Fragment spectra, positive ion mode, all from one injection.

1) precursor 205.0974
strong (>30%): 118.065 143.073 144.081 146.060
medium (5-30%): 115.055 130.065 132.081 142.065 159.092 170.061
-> C11H12N2O2, seen as [M+H]+. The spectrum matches Tryptophan, NC(Cc1c[nH]c2ccccc12)C(=O)O (MSI level 2). It comes off at 61 s.
Assigned peaks: 115.055 C9H7+ | 118.065 C8H8N+ from *c1c[nH]c2ccccc12 | 130.065 C9H8N+ indolylmethyl (quinolinium) | 132.081 C9H10N+ from *Cc1c[nH]c2ccccc12 | 142.065 C10H8N+ | 143.073 C10H9N+• | 144.081 C10H10N+ | 146.060 C9H8NO+ | 159.092 C10H11N2+ tryptophan immonium | 170.061 C11H8NO+

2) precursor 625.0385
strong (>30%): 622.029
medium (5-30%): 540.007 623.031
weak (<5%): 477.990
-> Unassigned. It comes off at 90 s.

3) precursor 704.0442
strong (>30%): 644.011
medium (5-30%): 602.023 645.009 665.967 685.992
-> Level 4: C19H21ClF3N3O20 | [M+H]+. It comes off at 108 s.
Assigned peaks: 644.011 C18H18ClF3NO19+ | 645.009 C17H17ClF3N2O19+

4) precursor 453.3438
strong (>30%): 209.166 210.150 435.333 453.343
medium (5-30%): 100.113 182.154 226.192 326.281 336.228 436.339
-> Ion formula C24H45N4O4+; adduct and structure open. Class: Lactams. It comes off at 233 s.
Assigned peaks: 100.113 C6H14N+ | 182.154 C11H20NO+ | 209.166 C12H21N2O+ | 210.150 C12H20NO2+ | 226.192 C12H24N3O+ | 326.281 C18H36N3O2+ | 336.228 C18H30N3O3+ | 435.333 C24H43N4O3+ | 453.343 C24H45N4O4+ precursor

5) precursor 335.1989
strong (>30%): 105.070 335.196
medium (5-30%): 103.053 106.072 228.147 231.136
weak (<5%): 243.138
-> Ion C19H23N6+, likely [M+H]+ of C19H22N6; structure open. It comes off at 326 s.
Assigned peaks: 103.053 C8H7+ | 105.070 C8H9+ | 231.136 C11H15N6+ | 335.196 C19H23N6+ precursor
Possible structures for C19H22N6 [M+H]+ (probability): 2-N,4-N-bis(2-phenylethyl)-1,3,5-triazine-2,4,6-triamine, Nc1nc(NCCc2ccccc2)nc(NCCc2ccccc2)n1: 0.05 | Cc1ccccc1CNc1nc(N)nc(NCc2ccccc2C)n1 (in silico): 0.05 | Cc1ccc(CNc2nc(N)nc(NCc3ccc(C)cc3)n2)cc1 (in silico): 0.03 | something else: 0.87

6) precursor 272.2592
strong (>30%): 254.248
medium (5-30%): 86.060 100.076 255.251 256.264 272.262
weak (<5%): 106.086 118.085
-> Ion C16H34NO2+, likely [M+H]+ of C16H33NO2; structure open. It comes off at 354 s.
Assigned peaks: 86.060 C4H8NO+ | 100.076 C5H10NO+ | 106.086 C4H12NO2+ | 254.248 C16H32NO+
Possible structures for C16H33NO2 [M+H]+ (probability): CCCCCCCCCCCCN1CCOC(O)C1 (in silico): 0.11 | something else: 0.89

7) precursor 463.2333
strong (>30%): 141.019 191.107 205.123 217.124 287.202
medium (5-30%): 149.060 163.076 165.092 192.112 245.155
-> Ion formula C25H35O8+; adduct and structure open. It comes off at 359 s.
Assigned peaks: 141.019 C6H5O4+ | 149.060 C9H9O2+ | 163.076 C10H11O2+ | 165.092 C10H13O2+ | 191.107 C12H15O2+ | 205.123 C13H17O2+ | 217.124 C14H17O2+ | 287.202 C19H27O2+

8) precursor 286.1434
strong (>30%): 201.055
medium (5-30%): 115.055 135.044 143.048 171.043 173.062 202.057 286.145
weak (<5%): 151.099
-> Neutral formula C17H19NO3 ([M+H]+); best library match Piperine, SMILES O=C(C=CC=Cc1ccc2c(c1)OCO2)N1CCCCC1. Belongs to Alkaloids and derivatives. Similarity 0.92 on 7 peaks. It comes off at 364 s.
Assigned peaks: 115.055 C9H7+ | 135.044 C8H7O2+ | 201.055 C12H9O3+ from *C(=O)C=CC=Cc1ccc2c(c1)OCO2 | 286.145 C17H20NO3+ precursor

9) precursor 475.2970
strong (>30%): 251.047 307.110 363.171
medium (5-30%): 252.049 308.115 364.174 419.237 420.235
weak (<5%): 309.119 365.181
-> Ion C28H44O4P+, likely [M+H]+ of C28H43O4P; structure open. Class: Organic phosphoric acids and derivatives. It comes off at 506 s.
Assigned peaks: 251.047 C12H12O4P+ | 307.110 C16H20O4P+ | 363.171 C20H28O4P+
Possible structures for C28H43O4P [M+H]+ (probability): bis(2,4-ditert-butylphenyl) hydrogen phosphate, CC(C)(C)c1ccc(OP(=O)(O)Oc2ccc(C(C)(C)C)cc2C(C)(C)C)c(C(C)(C)C)c1: 0.30 | bis(2,6-ditert-butylphenyl) hydrogen phosphate, CC(C)(C)c1cccc(C(C)(C)C)c1OP(=O)(O)Oc1c(C(C)(C)C)cccc1C(C)(C)C: 0.07 | CC(C)(C)CC(C)(C)c1ccc(OP(=O)(O)Oc2ccc(C(C)(C)CC(C)(C)C)cc2)cc1: 0.04 | bis(3,5-ditert-butylphenyl) hydrogen phosphate, CC(C)(C)c1cc(OP(=O)(O)Oc2cc(C(C)(C)C)cc(C(C)(C)C)c2)cc(C(C)(C)C)c1: 0.03 | something else: 0.56

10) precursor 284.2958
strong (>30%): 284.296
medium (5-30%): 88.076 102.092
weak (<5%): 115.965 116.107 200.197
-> Ion C18H38NO+, likely [M+H]+ of C18H37NO; structure open. It comes off at 542 s.
Assigned peaks: 88.076 C4H10NO+ | 102.092 C5H12NO+ | 116.107 C6H14NO+ | 284.296 C18H38NO+ precursor
Possible structures for C18H37NO [M+H]+ (probability): Dodecanamide, N-hexyl-, CCCCCCCCCCCC(=O)NCCCCCC: 0.42 | N-ethylpalmitamide, CCCCCCCCCCCCCCCC(=O)NCC: 0.05 | something else: 0.53

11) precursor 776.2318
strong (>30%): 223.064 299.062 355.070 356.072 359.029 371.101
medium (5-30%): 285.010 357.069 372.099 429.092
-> Not annotated. It comes off at 633 s.

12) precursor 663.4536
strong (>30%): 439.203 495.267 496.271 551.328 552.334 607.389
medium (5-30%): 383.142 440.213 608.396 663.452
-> [M+H]+ of Tris(2,4-di-tert-butylphenyl)phosphate (C42H63O4P); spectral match. CC(C)(C)c1ccc(OP(=O)(Oc2ccc(C(C)(C)C)cc2C(C)(C)C)Oc2ccc(C(C)(C)C)cc2C(C)(C)C)c(C(C)(C)C)c1. It comes off at 715 s.
Assigned peaks: 383.142 C22H24O4P+ | 439.203 C26H32O4P+ | 495.267 C30H40O4P+ | 551.328 C34H48O4P+ | 663.452 C42H64O4P+ precursor

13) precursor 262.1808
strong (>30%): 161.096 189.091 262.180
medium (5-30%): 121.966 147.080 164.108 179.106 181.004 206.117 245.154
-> Ion formula C16H24NO2+; adduct and structure open. It comes off at 789 s.
Assigned peaks: 147.080 C10H11O+ | 161.096 C11H13O+ | 164.108 C10H14NO+ | 179.106 C11H15O2+ | 189.091 C12H13O2+ | 206.117 C12H16NO2+ | 245.154 C16H21O2+ | 262.180 C16H24NO2+ precursor

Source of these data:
Sample origin: Homo sapiens
MS platform: maXis
Preparation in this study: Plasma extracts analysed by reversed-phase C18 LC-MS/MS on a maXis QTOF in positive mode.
Run details: material: blood plasma; method: C18 reversed phase, positive mode, maXis QTOF
Data set: ONR - Human-Plasma - QTOF
